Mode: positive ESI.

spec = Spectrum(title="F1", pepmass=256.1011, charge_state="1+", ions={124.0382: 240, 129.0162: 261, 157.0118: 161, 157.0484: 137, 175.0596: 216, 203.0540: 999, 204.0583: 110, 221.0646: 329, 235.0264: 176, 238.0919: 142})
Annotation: The ion is C8H18NO8+. Confidence 1.00. RT 0.4 min.
Fragment ions: m/z 129.0162 C5H5O4+ | m/z 157.0118 C6H5O5+ | m/z 157.0484 C7H9O4+ | m/z 175.0596 C7H11O5+ | m/z 203.0540 C8H11O6+ | m/z 221.0646 C8H13O7+ | m/z 238.0919 C8H16NO7+

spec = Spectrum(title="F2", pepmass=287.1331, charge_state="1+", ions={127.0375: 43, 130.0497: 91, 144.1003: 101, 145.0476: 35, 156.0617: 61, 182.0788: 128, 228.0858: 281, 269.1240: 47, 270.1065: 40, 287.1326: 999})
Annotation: Likely formula C11H18N4O5 ([M+H]+, ion C11H19N4O5+). Confidence 0.92. RT 0.4 min.
Structure candidates for C11H18N4O5 [M+H]+, most likely first: NC(N)=NCCCC(C(=O)O)N1C(=O)CCC1C(=O)O, p=0.08 | NC(N)=NCCCC(C(=O)O)N1CC(C(=O)O)CC1=O, p=0.08 | not listed, p=0.84
Fragment ions: m/z 127.0375 C6H7O3+ | m/z 130.0497 C5H8NO3+ | m/z 144.1003 C7H14NO2+ | m/z 145.0476 C6H9O4+ | m/z 182.0788 C9H12NO3+ | m/z 228.0858 C10H14NO5+ | m/z 269.1240 C11H17N4O4+ | m/z 270.1065 C11H16N3O5+ | m/z 287.1326 precursor

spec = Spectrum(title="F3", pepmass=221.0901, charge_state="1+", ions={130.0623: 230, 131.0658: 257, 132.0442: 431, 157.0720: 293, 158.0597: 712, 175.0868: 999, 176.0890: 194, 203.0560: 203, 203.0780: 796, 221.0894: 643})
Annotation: Likely formula C11H12N2O3 ([M+H]+, ion C11H13N2O3+). Confidence 0.79. RT 0.6 min.
Fragment ions: m/z 132.0442 C8H6NO+ | m/z 158.0597 C10H8NO+ | m/z 175.0868 C10H11N2O+ | m/z 203.0780 C11H11N2O2+ | m/z 221.0894 precursor

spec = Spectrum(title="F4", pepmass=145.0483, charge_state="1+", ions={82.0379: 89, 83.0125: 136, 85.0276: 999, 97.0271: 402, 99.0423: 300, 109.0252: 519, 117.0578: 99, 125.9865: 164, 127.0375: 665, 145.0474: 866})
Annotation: The ion is C6H9O4+. Confidence 1.00. RT 0.6 min.
Fragment ions: m/z 83.0125 C4H3O2+ | m/z 85.0276 C4H5O2+ | m/z 97.0271 C5H5O2+ | m/z 99.0423 C5H7O2+ | m/z 127.0375 C6H7O3+ | m/z 145.0474 precursor

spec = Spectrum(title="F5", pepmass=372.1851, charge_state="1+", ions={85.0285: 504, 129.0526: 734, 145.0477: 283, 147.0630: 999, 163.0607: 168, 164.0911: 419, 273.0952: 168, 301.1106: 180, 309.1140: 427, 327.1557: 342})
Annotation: The ion is C14H30NO10+. Confidence 0.99. RT 1.0 min.
Fragment ions: m/z 85.0285 C4H5O2+ | m/z 129.0526 C6H9O3+ | m/z 145.0477 C6H9O4+ | m/z 147.0630 C6H11O4+ | m/z 164.0911 C6H14NO4+ | m/z 273.0952 C12H17O7+ | m/z 301.1106 C10H21O10+ | m/z 309.1140 C12H21O9+

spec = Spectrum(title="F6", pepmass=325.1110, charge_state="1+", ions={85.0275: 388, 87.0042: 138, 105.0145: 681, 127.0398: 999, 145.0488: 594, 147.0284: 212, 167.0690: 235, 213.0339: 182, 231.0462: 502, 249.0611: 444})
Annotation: The ion is C12H21O10+. Confidence 1.00. RT 1.1 min.
Fragment ions: m/z 85.0275 C4H5O2+ | m/z 127.0398 C6H7O3+ | m/z 145.0488 C6H9O4+ | m/z 147.0284 C5H7O5+ | m/z 167.0690 C9H11O3+ | m/z 231.0462 C9H11O7+ | m/z 249.0611 C9H13O8+

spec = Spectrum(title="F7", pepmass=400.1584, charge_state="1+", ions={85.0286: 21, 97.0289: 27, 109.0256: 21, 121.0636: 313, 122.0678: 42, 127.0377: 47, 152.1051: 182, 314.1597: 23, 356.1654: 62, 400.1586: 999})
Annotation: Likely formula C18H25NO9 ([M+H]+, ion C18H26NO9+). Likely class: Organooxygen compounds. Confidence 0.96. RT 1.2 min.
Structure candidates for C18H25NO9 [M+H]+, most likely first: CNCCc1ccc(OC2OC(COC(=O)CC(=O)O)C(O)C(O)C2O)cc1 (in silico), p=0.22 | not listed, p=0.78
Fragment ions: m/z 85.0286 C4H5O2+ | m/z 97.0289 C5H5O2+ | m/z 121.0636 C8H9O+ | m/z 127.0377 C6H7O3+ | m/z 152.1051 C9H14NO+ | m/z 314.1597 C15H24NO6+ | m/z 356.1654 C17H26NO7+ | m/z 400.1586 precursor

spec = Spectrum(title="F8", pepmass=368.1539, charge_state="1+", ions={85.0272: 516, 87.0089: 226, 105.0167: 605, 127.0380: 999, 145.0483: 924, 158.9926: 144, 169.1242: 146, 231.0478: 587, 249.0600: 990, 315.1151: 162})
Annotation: The ion is C14H26NO10+. Confidence 1.00. RT 1.4 min.
Fragment ions: m/z 85.0272 C4H5O2+ | m/z 105.0167 C3H5O4+ | m/z 127.0380 C6H7O3+ | m/z 145.0483 C6H9O4+ | m/z 158.9926 C5H3O6+ | m/z 249.0600 C9H13O8+

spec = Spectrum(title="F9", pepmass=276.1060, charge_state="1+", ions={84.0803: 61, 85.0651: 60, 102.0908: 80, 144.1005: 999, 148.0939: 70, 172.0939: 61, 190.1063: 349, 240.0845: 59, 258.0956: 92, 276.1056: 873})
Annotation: Likely formula C11H17NO7 ([M+H]+, ion C11H18NO7+). Confidence 0.96. RT 1.4 min.
Fragment ions: m/z 84.0803 C5H10N+ | m/z 85.0651 C5H9O+ | m/z 102.0908 C5H12NO+ | m/z 144.1005 C7H14NO2+ | m/z 172.0939 C8H14NO3+ | m/z 190.1063 C8H16NO4+ | m/z 240.0845 C11H14NO5+ | m/z 258.0956 C11H16NO6+ | m/z 276.1056 precursor

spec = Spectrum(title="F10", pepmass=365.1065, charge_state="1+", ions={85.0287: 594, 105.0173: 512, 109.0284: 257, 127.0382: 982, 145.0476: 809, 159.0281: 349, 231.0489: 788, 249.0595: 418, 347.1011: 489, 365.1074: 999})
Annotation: The ion is C14H21O11+. Confidence 0.98. RT 1.4 min.
Fragment ions: m/z 85.0287 C4H5O2+ | m/z 105.0173 C3H5O4+ | m/z 109.0284 C6H5O2+ | m/z 127.0382 C6H7O3+ | m/z 145.0476 C6H9O4+ | m/z 159.0281 C6H7O5+ | m/z 231.0489 C9H11O7+ | m/z 249.0595 C9H13O8+ | m/z 365.1074 precursor

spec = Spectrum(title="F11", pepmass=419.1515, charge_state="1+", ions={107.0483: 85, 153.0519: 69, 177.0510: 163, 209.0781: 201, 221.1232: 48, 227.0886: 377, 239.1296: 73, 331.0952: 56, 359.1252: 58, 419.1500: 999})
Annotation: Ion C20H21F2N4O4+; neutral C20H20F2N4O4, RDBE 12; structure open. RT 1.6 min.
Fragment ions: m/z 177.0510 C11H7F2+ | m/z 209.0781 C11H13O4+ | m/z 419.1500 precursor

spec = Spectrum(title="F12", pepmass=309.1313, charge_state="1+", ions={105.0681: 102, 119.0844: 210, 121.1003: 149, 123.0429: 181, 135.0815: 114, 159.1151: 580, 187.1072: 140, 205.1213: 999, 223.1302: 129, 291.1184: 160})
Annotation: The ion is C16H21O6+. Confidence 0.97. RT 1.9 min.
Fragment ions: m/z 105.0681 C8H9+ | m/z 119.0844 C9H11+ | m/z 121.1003 C9H13+ | m/z 123.0429 C7H7O2+ | m/z 159.1151 C12H15+ | m/z 205.1213 C13H17O2+ | m/z 223.1302 C13H19O3+ | m/z 291.1184 C16H19O5+

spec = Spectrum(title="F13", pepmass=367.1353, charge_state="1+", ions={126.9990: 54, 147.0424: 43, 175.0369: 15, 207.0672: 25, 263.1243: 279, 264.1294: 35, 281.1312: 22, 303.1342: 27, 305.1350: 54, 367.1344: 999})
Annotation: Likely formula C16H24O8 ([M+Na]+, ion C16H24NaO8+). Confidence 0.93. RT 1.9 min.
Fragment ions: m/z 126.9990 C3H4NaO4+ | m/z 147.0424 C9H7O2+ | m/z 281.1312 C13H22NaO5+ | m/z 305.1350 C15H22NaO5+ | m/z 367.1344 precursor

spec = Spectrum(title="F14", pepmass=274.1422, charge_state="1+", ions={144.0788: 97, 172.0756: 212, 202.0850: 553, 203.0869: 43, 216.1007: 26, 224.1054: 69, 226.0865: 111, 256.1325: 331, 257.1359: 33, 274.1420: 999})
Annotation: Level 3: related to the [M+H]+ ion of Ribalinine, Cn1c2c(c(=O)c3ccccc31)CC(O)C(C)(C)O2, with +CH2 (+14.0157 Da). Likely C16H19NO3, observed as [M+H]+. Treat the relationship as a lead only. RT 2.0 min.
Fragment ions: m/z 144.0788 C10H10N+ | m/z 172.0756 C11H10NO+ | m/z 202.0850 C12H12NO2+ | m/z 216.1007 C13H14NO2+ | m/z 224.1054 C15H14NO+ | m/z 226.0865 C14H12NO2+ | m/z 256.1325 C16H18NO2+ | m/z 274.1420 precursor

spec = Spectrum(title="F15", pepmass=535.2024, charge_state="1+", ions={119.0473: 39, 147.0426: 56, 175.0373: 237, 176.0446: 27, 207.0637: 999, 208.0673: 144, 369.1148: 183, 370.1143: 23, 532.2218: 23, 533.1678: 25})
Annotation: Likely formula C23H34O14 ([M+H]+, ion C23H35O14+). Likely class: Fatty Acyls. Confidence 0.97. RT 2.0 min.
Structure candidates for C23H34O14 [M+H]+, most likely first: COc1cc(C=CC(=O)OCC2OC(OCC(O)C(O)C(O)C(C)O)C(O)C(O)C2O)cc(OC)c1O (in silico), p=0.20 | not listed, p=0.80
Fragment ions: m/z 147.0426 C9H7O2+ | m/z 175.0373 C10H7O3+ | m/z 207.0637 C11H11O4+ | m/z 369.1148 C17H21O9+

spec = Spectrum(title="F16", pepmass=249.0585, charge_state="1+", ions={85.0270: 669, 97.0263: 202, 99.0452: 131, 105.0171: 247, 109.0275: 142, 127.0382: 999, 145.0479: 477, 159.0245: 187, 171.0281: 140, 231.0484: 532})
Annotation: The ion is C9H13O8+. Possibly formed in the source. Confidence 0.94. RT 2.1 min.
Fragment ions: m/z 85.0270 C4H5O2+ | m/z 97.0263 C5H5O2+ | m/z 105.0171 C3H5O4+ | m/z 109.0275 C6H5O2+ | m/z 127.0382 C6H7O3+ | m/z 145.0479 C6H9O4+ | m/z 171.0281 C7H7O5+ | m/z 231.0484 C9H11O7+

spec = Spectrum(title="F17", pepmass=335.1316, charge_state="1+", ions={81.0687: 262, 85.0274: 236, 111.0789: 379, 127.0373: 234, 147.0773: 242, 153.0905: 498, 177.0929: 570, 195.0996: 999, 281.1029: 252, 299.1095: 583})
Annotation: The ion is C14H23O9+. Another ion of the same compound would help confirm this. Confidence 0.97. RT 2.1 min.
Fragment ions: m/z 81.0687 C6H9+ | m/z 85.0274 C4H5O2+ | m/z 111.0789 C7H11O+ | m/z 127.0373 C6H7O3+ | m/z 153.0905 C9H13O2+ | m/z 195.0996 C11H15O3+ | m/z 281.1029 C14H17O6+ | m/z 299.1095 C14H19O7+

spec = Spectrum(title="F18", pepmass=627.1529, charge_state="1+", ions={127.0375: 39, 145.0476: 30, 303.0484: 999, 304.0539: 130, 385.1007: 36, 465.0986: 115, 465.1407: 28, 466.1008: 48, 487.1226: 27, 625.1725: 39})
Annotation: Likely formula C27H30O17 ([M+H]+, ion C27H31O17+). Confidence 0.89. RT 2.2 min.
Structure candidates for C27H30O17 [M+H]+, most likely first: q-Gal-glu, O=c1c(OC2OC(CO)C(O)C(O)C2O)c(-c2ccc(O)c(O)c2)oc2cc(OC3OC(CO)C(O)C(O)C3O)cc(O)c12, p=0.41 | Quercetin-3,4'-O-di-beta-glucoside, O=c1c(OC2OC(CO)C(O)C(O)C2O)c(-c2ccc(OC3OC(CO)C(O)C(O)C3O)c(O)c2)oc2cc(O)cc(O)c12, p=0.08 | Linocinamarin, O=c1c(OC2OC(CO)C(O)C(O)C2O)c(-c2ccc(O)cc2)oc2c(OC3OC(CO)C(O)C(O)C3O)c(O)cc(O)c12, p=0.07 | Quercetin 3-gentiobioside, O=c1c(OC2OC(COC3OC(CO)C(O)C(O)C3O)C(O)C(O)C2O)c(-c2ccc(O)c(O)c2)oc2cc(O)cc(O)c12, p=0.04 | not listed, p=0.40
Fragment ions: m/z 303.0484 C15H11O7+ | m/z 465.0986 C21H21O12+

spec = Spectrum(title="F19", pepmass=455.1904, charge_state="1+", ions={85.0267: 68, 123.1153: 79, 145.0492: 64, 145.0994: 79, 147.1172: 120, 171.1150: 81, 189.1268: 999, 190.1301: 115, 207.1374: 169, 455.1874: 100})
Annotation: The ion is C22H31O10+. Confidence 0.99. RT 2.3 min.
Fragment ions: m/z 85.0267 C4H5O2+ | m/z 123.1153 C9H15+ | m/z 145.0492 C6H9O4+ | m/z 145.0994 C11H13+ | m/z 147.1172 C11H15+ | m/z 171.1150 C13H15+ | m/z 189.1268 C13H17O+ | m/z 207.1374 C13H19O2+

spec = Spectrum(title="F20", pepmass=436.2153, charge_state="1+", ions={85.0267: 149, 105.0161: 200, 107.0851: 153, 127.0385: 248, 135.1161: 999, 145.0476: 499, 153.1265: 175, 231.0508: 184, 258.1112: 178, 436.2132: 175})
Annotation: Likely formula C19H30O10 ([M+NH4]+, ion C19H34NO10+). Confidence 0.94. RT 2.6 min.
Structure candidates for C19H30O10 [M+NH4]+, most likely first: CC(C)C1=CC(OC2OC(COC(=O)CC(=O)O)C(O)C(O)C2O)C(C)(O)CC1, p=0.13 | CC(C)C1=C(OC2OC(COC(=O)CC(=O)O)C(O)C(O)C2O)CC(C)(O)CC1, p=0.03 | not listed, p=0.84
Fragment ions: m/z 85.0267 C4H5O2+ | m/z 105.0161 C3H5O4+ | m/z 107.0851 C8H11+ | m/z 127.0385 C6H7O3+ | m/z 135.1161 C10H15+ | m/z 145.0476 C6H9O4+ | m/z 153.1265 C10H17O+ | m/z 436.2132 precursor

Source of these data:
Organism or sample type: Citrus sinensis
Acquired on: maXis 4G
Preparation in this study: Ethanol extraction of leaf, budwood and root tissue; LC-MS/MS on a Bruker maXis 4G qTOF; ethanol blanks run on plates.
Run details: disease rating: 5; setting: orchard grove; extract: ethanol; genotype: rootstock Swingle; material: Roots; strain: Valencia scion
Project: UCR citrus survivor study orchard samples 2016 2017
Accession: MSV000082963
